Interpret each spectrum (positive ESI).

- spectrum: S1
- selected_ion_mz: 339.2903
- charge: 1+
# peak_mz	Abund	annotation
55.055	15	C4H7+
57.034	13	C3H5O+
57.070	15	C4H9+
67.055	18	C5H7+
69.070	42	C5H9+
71.086	9	C5H11+
81.070	29	C6H9+
83.086	35	C6H11+
93.070	13	C7H9+
95.086	33	C7H11+
97.101	26	C7H13+
107.086	9	C8H11+
109.101	18	C8H13+
121.101	20	C9H13+
135.117	12	C10H15+
281.247	86	C18H33O2+ loss of C3H6O
282.251	9
339.289	100	precursor
//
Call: Composition C21H39O3+; not identified further. Class: Glycerolipids. Elutes at 5.2 min.

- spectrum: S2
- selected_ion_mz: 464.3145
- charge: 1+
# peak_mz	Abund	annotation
67.055	7	C5H7+
69.070	6	C5H9+
81.070	10	C6H9+
83.086	6	C6H11+
84.081	11	C5H10N+
95.086	11	C7H11+
98.984	9	H4O4P+
109.101	6	C8H13+
155.010	10	C3H8O5P+
173.021	6	C3H10O6P+
292.299	100	C20H38N+
293.303	27
310.310	62	C20H40NO+
311.313	17
390.277	8	C20H41NO4P+ loss of C3H6O2
446.303	26	C23H45NO5P+ loss of H2O
447.304	8
464.314	35	precursor
//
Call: C23H47NO6P+; most likely C23H46NO6P as [M+H]+. No structure assigned. Class: Glycerophospholipids. Elutes at 5.3 min.
Candidates for C23H46NO6P [M+H]+, with the chance of each: CCCCCC=CCC=CCCCCCCCCNCCOP(=O)(O)OCC(O)CO (in silico), p=13%; other, p=87%

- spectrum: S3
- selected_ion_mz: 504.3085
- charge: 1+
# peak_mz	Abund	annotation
62.060	39	C2H8NO+
67.055	21	C5H7+
69.070	10	C5H9+
79.054	11	C6H7+
81.070	29	C6H9+
83.086	6	C6H11+
91.054	7	C7H7+
93.070	21	C7H9+
95.086	25	C7H11+
105.070	7	C8H9+
107.086	12	C8H11+
109.101	11	C8H13+
119.086	8	C9H11+
121.101	11	C9H13+
135.117	6	C10H15+
332.294	8	C22H38NO+
363.289	100	C23H39O3+
364.293	31
//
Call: Lipid: LPE 20:3 (C25H46NO7P, [M+H]+). Elutes at 5.2 min.

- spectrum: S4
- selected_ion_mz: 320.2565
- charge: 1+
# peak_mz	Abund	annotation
57.070	2	C4H9+
62.060	2	C2H8NO+
69.070	1	C5H9+
71.086	3	C5H11+
81.070	3	C6H9+
89.060	3
93.071	2	C7H9+
95.086	3	C7H11+
107.086	2	C8H11+
109.101	2	C8H13+
119.086	1	C9H11+
121.103	2
133.103	1
151.099	2	C9H13NO+•
177.164	2	C13H21+
205.159	2	C14H21O+
303.231	2	C20H31O2+ loss of NH3
320.257	100	precursor
//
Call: N-acylethanolamine; NAE 18:4; C20H33NO2; [M+H]+. Elutes at 5.4 min.

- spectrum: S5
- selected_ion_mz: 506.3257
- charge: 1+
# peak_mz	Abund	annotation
62.060	28	C2H8NO+
67.055	10	C5H7+
69.070	9	C5H9+
72.081	26	C4H10N+
81.070	15	C6H9+
83.086	8	C6H11+
86.097	18	C5H12N+
88.039	15	C3H6NO2+
95.086	18	C7H11+
104.107	100	C5H14NO+
109.101	9	C8H13+
125.000	10	C2H6O4P+
155.011	10	C3H8O5P+
184.074	26	C5H15NO4P+
334.310	8	C22H40NO+
339.289	8	C21H39O3+
365.305	63	C23H41O3+
366.309	21
//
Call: Composition C25H49NO7P+; not identified further. Elutes at 5.3 min.

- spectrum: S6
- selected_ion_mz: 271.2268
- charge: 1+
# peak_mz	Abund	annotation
57.070	24	C4H9+
67.055	28	C5H7+
69.070	63	C5H9+
71.049	36	C4H7O+
71.086	39	C5H11+
81.070	77	C6H9+
83.086	58	C6H11+
95.086	100	C7H11+
97.101	61	C7H13+
99.081	26	C6H11O+
109.101	73	C8H13+
111.117	30	C8H15+
121.101	32	C9H13+
123.118	44
135.117	32	C10H15+
137.133	25	C10H17+
217.195	31	C16H25+ loss of 3 H2O
271.226	63	precursor
//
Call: C16H31O3+; most likely C16H30O3 as [M+H]+. No structure assigned. Class: Fatty Acyls. Elutes at 5.3 min.

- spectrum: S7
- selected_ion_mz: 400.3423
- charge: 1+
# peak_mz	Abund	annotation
57.070	1
60.081	11	C3H10N+
71.086	1
85.028	100	C4H5O2+
86.032	5
95.085	1
144.102	3
239.237	2
341.269	5	C20H37O4+ loss of C3H9N
342.272	1
400.342	35	precursor
//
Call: Composition C23H46NO4+; not identified further. Class: Fatty Acyls. Elutes at 5.2 min.

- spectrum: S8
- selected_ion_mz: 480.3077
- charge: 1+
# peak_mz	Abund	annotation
57.070	13	C4H9+
62.060	26	C2H8NO+
69.070	12	C5H9+
71.086	16	C5H11+
81.070	13	C6H9+
83.086	11	C6H11+
85.101	11	C6H13+
89.060	11	C4H9O2+
95.086	13	C7H11+
97.101	9	C7H13+
104.107	21	C5H14NO+
109.101	7	C8H13+
155.010	9	C3H8O5P+
184.074	15	C5H15NO4P+
308.294	10	C20H38NO+
339.289	100	C21H39O3+
340.293	28
341.305	34	C21H41O3+
//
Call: Composition C23H47NO7P+; not identified further. Elutes at 5.3 min.

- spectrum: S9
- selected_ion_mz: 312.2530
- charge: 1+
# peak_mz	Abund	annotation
55.055	27	C4H7+
57.070	43	C4H9+
67.055	26	C5H7+
69.070	29	C5H9+
71.086	36	C5H11+
81.070	30	C6H9+
83.086	40	C6H11+
85.101	22	C6H13+
91.054	100	C7H7+
95.086	45	C7H11+
97.101	28	C7H13+
109.101	26	C8H13+
142.159	20	C9H20N+
149.024	38
270.242	16	C16H32NO2+ loss of C2H2O
294.242	98	C18H32NO2+ loss of H2O
295.246	23
312.253	32	precursor
//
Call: Composition C18H34NO3+; not identified further. Elutes at 5.4 min.

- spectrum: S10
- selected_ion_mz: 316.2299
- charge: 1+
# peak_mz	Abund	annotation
55.055	7	C4H7+
57.070	9	C4H9+
67.055	11	C5H7+
69.070	23	C5H9+
76.022	12	C2H6NS+
81.070	22	C6H9+
83.086	17	C6H11+
87.026	20	C4H7S+
95.086	26	C7H11+
97.101	15	C7H13+
101.042	11	C5H9S+
106.086	10	C4H12NO2+
109.101	16	C8H13+
212.238	43	C14H30N+
213.241	8
270.225	21	C16H32NS+ loss of CH2O2
299.203	22	C17H31O2S+ loss of NH3
316.230	100	precursor
//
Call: C17H34NO2S+; most likely C17H33NO2S as [M+H]+. No structure assigned. Class: Carboxylic acids and derivatives. Elutes at 5.3 min.
Candidates for C17H33NO2S [M+H]+, with the chance of each: 2-tridecyl-1,3-thiazolidine-4-carboxylic acid, CCCCCCCCCCCCCC1NC(C(=O)O)CS1, p=42%; other, p=58%

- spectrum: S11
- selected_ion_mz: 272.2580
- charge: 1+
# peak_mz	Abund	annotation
57.070	9	C4H9+
62.060	100	C2H8NO+
63.064	3
67.055	2	C5H7+
69.070	2	C5H9+
71.086	7	C5H11+
81.070	3	C6H9+
83.086	1	C6H11+
85.101	4	C6H13+
95.086	5	C7H11+
97.101	1
109.101	3
123.117	1
211.206	1
254.248	3	C16H32NO+ loss of H2O
255.231	12
256.235	3
272.258	14	precursor
//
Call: Putatively Myristoyl Ethanolamide (C16H33NO2, [M+H]+): CCCCCCCCCCCCCC(=O)NCCO Chain isomers are possible. Elutes at 5.3 min.

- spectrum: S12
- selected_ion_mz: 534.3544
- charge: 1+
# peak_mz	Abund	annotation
60.081	5	C3H10N+
81.070	2
86.097	21	C5H12N+
95.085	1
104.107	80	C5H14NO+
105.110	4
125.000	7	C2H6O4P+
184.074	100	C5H15NO4P+
185.077	6
478.327	1
516.346	3
517.349	1
534.357	8	precursor
//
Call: LPC 19:2, C27H52NO7P, [M+H]+; lysophosphatidylcholine by its class-specific fragments. Elutes at 5.2 min.

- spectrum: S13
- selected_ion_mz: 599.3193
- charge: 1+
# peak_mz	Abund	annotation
55.055	4	C4H7+
57.070	4	C4H9+
67.055	6	C5H7+
69.070	11	C5H9+
81.070	10	C6H9+
83.086	11	C6H11+
93.070	4
95.086	12	C7H11+
97.101	8	C7H13+
98.984	14	H4O4P+
109.101	6	C8H13+
121.101	7	C9H13+
135.117	6	C10H15+
155.010	32	C3H8O5P+
184.074	6
265.252	7	C18H33O+
339.289	100	C21H39O3+
340.293	28
//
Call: [M+H]+ of LPI 18:1, C27H51O12P. Elutes at 5.3 min.

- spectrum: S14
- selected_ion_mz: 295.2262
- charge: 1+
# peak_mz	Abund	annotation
67.055	60	C5H7+
69.070	46	C5H9+
71.086	33	C5H11+
79.054	35	C6H7+
81.070	85	C6H9+
83.086	32	C6H11+
93.070	60	C7H9+
95.086	82	C7H11+
107.086	48	C8H11+
109.101	57	C8H13+
121.101	50	C9H13+
133.101	32	C10H13+
135.117	46	C10H15+
147.117	32	C11H15+
151.112	65	C10H15O+
161.133	40	C12H17+
277.216	100	C18H29O2+ loss of H2O
279.231	40
//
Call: Composition C18H31O3+; not identified further. Elutes at 5.3 min.

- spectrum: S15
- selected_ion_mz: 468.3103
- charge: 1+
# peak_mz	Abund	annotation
57.070	10	C4H9+
62.060	27	C2H8NO+
71.086	9	C5H11+
81.070	6	C6H9+
83.086	5	C6H11+
85.101	6	C6H13+
86.097	4
95.086	9	C7H11+
97.101	4	C7H13+
104.107	18	C5H14NO+
109.101	4	C8H13+
155.011	8	C3H8O5P+
184.074	24	C5H15NO4P+
296.294	9	C19H38NO+
327.252	5	C19H35O4+
327.289	100	C20H39O3+
328.293	27
468.309	4	precursor
//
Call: Composition C22H47NO7P+; not identified further. Class: Glycerophospholipids. Elutes at 5.3 min.

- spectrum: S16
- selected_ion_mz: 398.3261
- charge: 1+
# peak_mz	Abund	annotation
57.034	1
60.081	13	C3H10N+
81.070	2
83.086	1
85.029	100	C4H5O2+
86.032	5
95.086	1
97.101	1
121.101	1
135.117	1
144.102	3
219.211	1
237.221	2
339.253	3
398.327	37	precursor
//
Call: Composition C23H44NO4+; not identified further. Class: Fatty Acyls. Elutes at 5.1 min.

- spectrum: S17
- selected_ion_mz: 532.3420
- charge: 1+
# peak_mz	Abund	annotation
60.081	5	C3H10N+
72.081	1
86.097	20	C5H12N+
87.100	1
104.107	79	C5H14NO+
105.110	5
125.000	7	C2H6O4P+
184.074	100	C5H15NO4P+
185.077	6
514.330	3
515.333	1
532.341	9	precursor
//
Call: Lipid: LPC 19:3 (C27H50NO7P, [M+H]+). Elutes at 5.1 min.

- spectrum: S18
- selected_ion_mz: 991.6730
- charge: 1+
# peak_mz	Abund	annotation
60.081	5	C3H10N+
86.096	17	C5H12N+
104.107	100	C5H14NO+
105.110	5
125.000	4	C2H6O4P+
184.073	94	C5H15NO4P+
185.077	5
313.273	1
478.329	4
479.333	1
496.340	21
497.343	6
//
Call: Composition C48H101N2O14P2+; not identified further. Class: Glycerophospholipids. Elutes at 5.2 min.

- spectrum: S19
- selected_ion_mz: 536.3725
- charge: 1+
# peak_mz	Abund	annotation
60.081	5	C3H10N+
69.070	1
81.070	1
83.086	1
86.097	19	C5H12N+
88.039	2
95.085	2
104.107	87	C5H14NO+
105.110	5
125.000	7	C2H6O4P+
184.074	100	C5H15NO4P+
185.077	6
353.305	3
518.361	3
519.364	1
536.372	9	precursor
//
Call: [M+H]+ of LPC 19:1, C27H54NO7P (rule-based lipid annotation). Double-bond position and branching are not determined. Elutes at 5.4 min.

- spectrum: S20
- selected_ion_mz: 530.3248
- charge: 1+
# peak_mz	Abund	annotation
62.060	46	C2H8NO+
67.055	23	C5H7+
69.070	11	C5H9+
79.054	15	C6H7+
81.070	24	C6H9+
91.054	16	C7H7+
93.070	21	C7H9+
95.086	22	C7H11+
104.107	11	C5H14NO+
105.070	13	C8H9+
107.086	12	C8H11+
119.086	13	C9H11+
121.101	13	C9H13+
131.086	10	C10H11+
133.101	11	C10H13+
184.074	10	C5H15NO4P+
389.305	100	C25H41O3+
390.309	34
//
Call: Composition C27H49NO7P+; not identified further. Elutes at 5.2 min.

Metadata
Organism or sample type: Mus musculus
Acquired on: Q-Exactive
Preparation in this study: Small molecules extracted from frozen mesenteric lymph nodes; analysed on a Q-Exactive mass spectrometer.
Time: 6 weeks
Latitude and longitude as deposited: 32.84 N, 117.26 W
Treatment: IHH exposure in chamber
Material: mesenteric lymph node
Genotype: LDLR knockout
Medium: high-fat diet
Title: Mouse Mesenteric Lymph Node Metabolites
Tags: Mouse, Lymph Node
